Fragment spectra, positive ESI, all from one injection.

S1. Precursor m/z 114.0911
• 43.0179|45 C2H3O+ loss of C4H9N
• 44.0494|999 C2H6N+ loss of C4H6O
• 58.0654|44 C3H8N+ loss of C3H4O
• 68.0495|68 C4H6N+ loss of C2H6O
• 70.0651|62 C4H8N+ loss of C2H4O
• 72.0807|213 C4H10N+ loss of C2H2O
• 81.9614|39
• 86.0602|56 C4H8NO+ loss of C2H4
• 86.0713|57
• 97.0843|47
• 114.0912|241 C6H12NO+ precursor
Assignment: Composition C6H12NO+; not identified further. Eluted at 1071 s. CE 50.

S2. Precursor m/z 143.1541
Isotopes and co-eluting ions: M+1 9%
• 72.0809|635 C4H10N+ loss of C4H9N
• 99.9476|163
• 100.1120|999 C6H14N+ loss of C2H5N
• 118.1126|176
Assignment: Composition C8H19N2+; not identified further. Eluted at 1071 s. CE 50.

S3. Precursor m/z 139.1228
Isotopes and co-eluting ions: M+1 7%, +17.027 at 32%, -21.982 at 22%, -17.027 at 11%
• 42.0339|61 C2H4N+ loss of C6H11N
• 70.0654|66 C4H8N+ loss of C4H7N
• 81.0120|44
• 92.1103|63
• 98.0963|135 C6H12N+ loss of C2H3N
• 111.0919|60 C6H11N2+ loss of C2H4
• 139.1229|999 C8H15N2+ precursor
Assignment: Composition C8H15N2+; not identified further. Eluted at 1070 s. CE 50.

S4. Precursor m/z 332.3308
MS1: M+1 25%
• 58.0651|385 C3H8N+
• 91.0541|999 C7H7+
• 240.2686|264 C16H34N+ loss of C7H8
• 332.3309|817 C23H42N+ precursor
Assignment: Composition C23H42N+; not identified further. Class: Benzene and substituted derivatives. Eluted at 1069 s. CE 50.

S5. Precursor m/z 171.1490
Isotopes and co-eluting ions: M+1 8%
• 46.0651|993 C2H8N+ loss of C7H11NO
• 72.0444|999 C3H6NO+ loss of C6H13N
• 72.0808|229 C4H10N+ loss of C5H9NO
• 89.0710|362 C3H9N2O+ loss of C6H10
• 171.1494|438 C9H19N2O+ precursor
Assignment: C9H19N2O+; most likely C9H18N2O as [M+H]+. No structure assigned. Class: Organic carbonic acids and derivatives. Eluted at 1071 s. CE 50.

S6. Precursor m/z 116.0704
• 70.0650|999 C4H8N+ pyrrolinium (proline/pyrrolidine immonium)
• 72.0808|266 C4H10N+ loss of CO2
• 73.0840|119
• 98.0962|206
• 116.0711|287 C5H10NO2+ precursor
Assignment: C5H9NO2, seen as [M+H]+; assigned to Proline, O=C(O)C1CCCN1. Class: Carboxylic acids and derivatives. Eluted at 1068 s. CE 50.
Candidates for C5H9NO2 [M+H]+, with the chance of each: Proline, O=C(O)C1CCCN1 0.94; other 0.06

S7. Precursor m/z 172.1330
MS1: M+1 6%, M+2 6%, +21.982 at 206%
• 67.0545|797 C5H7+ loss of C4H11NO2
• 95.0499|382 C6H7O+ loss of C3H11NO
• 109.1012|999 C8H13+ loss of CH5NO2
• 128.9677|415
Assignment: Composition C9H18NO2+; not identified further. Eluted at 1070 s. CE 50.

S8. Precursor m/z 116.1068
• 70.0651|999 C4H8N+ loss of C2H6O
• 72.0807|509 C4H10N+ loss of C2H4O
• 73.0842|356
• 98.0967|333 C6H12N+ loss of H2O
• 116.1072|293 C6H14NO+ precursor
Assignment: Composition C6H14NO+; not identified further. Eluted at 1071 s. CE 50.

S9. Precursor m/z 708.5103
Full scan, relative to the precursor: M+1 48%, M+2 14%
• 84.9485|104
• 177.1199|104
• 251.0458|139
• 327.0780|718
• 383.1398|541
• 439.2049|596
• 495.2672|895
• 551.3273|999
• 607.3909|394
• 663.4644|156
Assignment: Not annotated. Eluted at 1071 s. CE 50.

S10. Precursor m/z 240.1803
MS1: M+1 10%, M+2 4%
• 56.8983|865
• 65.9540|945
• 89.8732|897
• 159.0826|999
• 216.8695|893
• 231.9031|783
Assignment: No annotation. Eluted at 1072 s. CE 50.

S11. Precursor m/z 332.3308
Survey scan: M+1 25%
• 58.0650|390 C3H8N+
• 91.0541|999 C7H7+
• 240.2683|258 C16H34N+ loss of C7H8
• 332.3307|819 C23H42N+ precursor
Assignment: Composition C23H42N+; not identified further. Class: Benzene and substituted derivatives. Eluted at 1074 s. CE 50.

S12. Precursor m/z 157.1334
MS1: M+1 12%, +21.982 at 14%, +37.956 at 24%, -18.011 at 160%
• 62.9107|379
• 70.0652|630 C4H8N+ loss of C4H9NO
• 92.0653|380
• 113.1074|999 C6H13N2+ loss of C2H4O
• 121.1033|355
Assignment: Composition C8H17N2O+; not identified further. Eluted at 1072 s. CE 50.

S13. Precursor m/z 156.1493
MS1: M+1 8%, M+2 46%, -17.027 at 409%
• 70.0648|388 C4H8N+ loss of C4H10N2
• 104.0055|328
• 113.1075|999 C6H13N2+ loss of C2H5N
• 125.8618|327
Assignment: C8H18N3+; most likely C8H17N3 as [M+H]+. No structure assigned. Eluted at 1074 s. CE 50.
Candidates for C8H17N3 [M+H]+, with the chance of each: 1-[2-(aziridin-1-yl)ethyl]piperazine, C1CN(CCN2CC2)CCN1 0.28; other 0.72

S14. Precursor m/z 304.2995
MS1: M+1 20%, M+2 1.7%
• 58.0650|352 C3H8N+
• 91.0541|999 C7H7+
• 212.2369|202 C14H30N+ loss of C7H8
• 304.2993|722 C21H38N+ precursor
Assignment: Composition C21H38N+; not identified further. Class: Benzene and substituted derivatives. Eluted at 1075 s. CE 50.

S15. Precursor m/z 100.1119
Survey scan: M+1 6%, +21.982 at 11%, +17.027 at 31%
• 55.0543|171 C4H7+ loss of C2H7N
• 83.0856|75 C6H11+ loss of NH3
• 86.9473|56
• 100.1120|999 C6H14N+ precursor
Assignment: Composition C6H14N+; not identified further. Eluted at 1069 s. CE 50.

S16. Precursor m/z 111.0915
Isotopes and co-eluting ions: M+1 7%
• 42.0338|15 C2H4N+ loss of C4H7N
• 43.0542|14 C3H7+ loss of C3H4N2
• 70.0650|204 C4H8N+ loss of C2H3N
• 111.0915|999 C6H11N2+ precursor
Assignment: Composition C6H11N2+; not identified further. Eluted at 1074 s. CE 50.

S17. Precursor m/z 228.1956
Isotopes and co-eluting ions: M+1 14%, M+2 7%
• 81.0700|999 C6H9+ loss of C7H17NO2
• 95.0853|942 C7H11+ loss of C6H15NO2
• 136.9224|461
Assignment: Composition C13H26NO2+; not identified further. Eluted at 1070 s. CE 50.

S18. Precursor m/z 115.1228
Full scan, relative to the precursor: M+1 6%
• 55.0541|219 C4H7+ loss of C2H8N2
• 70.0652|100 C4H8N+ loss of C2H7N
• 72.0807|999 C4H10N+ loss of C2H5N
• 115.1232|136 C6H15N2+ precursor
Assignment: C6H15N2+; most likely C6H14N2 as [M+H]+. No structure assigned. Eluted at 1072 s. CE 50.
Candidates for C6H14N2 [M+H]+, with the chance of each: 2,4,5-trimethylimidazolidine, CC1NC(C)C(C)N1 0.05; 2-methyl-1,3-diazepane, CC1NCCCCN1 0.04; N'-ethenylbutane-1,4-diamine, C=CNCCCCN 0.04; 2-(aziridin-1-yl)-2-methylpropan-1-amine, CC(C)(CN)N1CC1 0.03; other 0.84

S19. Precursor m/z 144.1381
• 72.0806|999 C4H10N+ loss of C4H8O
• 98.0600|268
Assignment: Composition C8H18NO+; not identified further. Eluted at 1070 s. CE 50.

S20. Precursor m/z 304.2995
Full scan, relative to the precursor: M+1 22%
• 58.0651|366 C3H8N+
• 91.0541|999 C7H7+
• 212.2377|238 C14H30N+ loss of C7H8
• 304.2993|650 C21H38N+ precursor
Assignment: Composition C21H38N+; not identified further. Class: Benzene and substituted derivatives. Eluted at 1070 s. CE 50.

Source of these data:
Species: Homo sapiens (uninfected)
Mass spectrometer: Thermo Orbitrap Exploris 240
This injection: health: uninfected; material: red blood cells; dose: 41 µM; time: 8 h; chromatography: HILIC; Atlantis Premier BEH Z-HILIC (100 x 2.1mm, 1.7um)
Dataset: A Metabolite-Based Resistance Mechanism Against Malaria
